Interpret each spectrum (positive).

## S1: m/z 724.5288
79.0535 6 C6H7+
86.0966 20 C5H12N+
124.9976 6
131.0867 6
146.9808 11
184.0739 61 C5H15NO4P+
266.2867 14
361.2750 100 C23H37O3+
362.2794 17
364.2633 43 C25H34NO+
365.2661 14
542.4888 65
543.5051 13
583.5068 25
584.5076 15
666.4822 33
667.5017 8
724.5290 29 C41H75NO7P+ precursor
Interpretation: The ion is C41H75NO7P+. Class: Glycerophospholipids. tR 864 s.

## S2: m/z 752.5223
86.0954 21
87.1014 9
113.0615 10
183.9581 9
184.0746 100
185.0780 11
226.1042 9
235.1316 11
361.2775 22 C26H35N+•
362.2745 9
385.2753 16 C25H37O3+
464.2909 10
513.4939 10
609.5266 28 C41H69O3+
610.5292 11
726.5588 10
749.4989 19
752.5204 58 C42H75NO8P+ precursor
Interpretation: phosphatidylcholine; PC 34:5; C42H74NO8P; [M+H]+. tR 854 s.

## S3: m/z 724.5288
86.0967 14 C5H12N+
105.0696 10 C8H9+
119.0873 13
146.9830 26
171.1139 10
184.0735 74 C5H15NO4P+
266.2872 12
279.2701 11
361.2740 100 C23H37O3+
362.2801 32
364.2623 53 C18H39NO4P+
542.4934 55 C36H64NO2+
543.4954 24
583.5129 23
584.5192 12 C35H71NO3P+
666.4803 26
667.4854 15
724.5265 24 C41H75NO7P+ precursor
Interpretation: The ion is C41H75NO7P+. Class: Glycerophospholipids. tR 863 s.

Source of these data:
Sample origin: Homo sapiens
Mass spectrometer: maXis 4G
Preparation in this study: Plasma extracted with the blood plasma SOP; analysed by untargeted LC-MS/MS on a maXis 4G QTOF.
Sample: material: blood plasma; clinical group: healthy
Title: Nobel twin study blood plasma
Keywords: blood, serum, twins, NAFLD, Cirrhosis
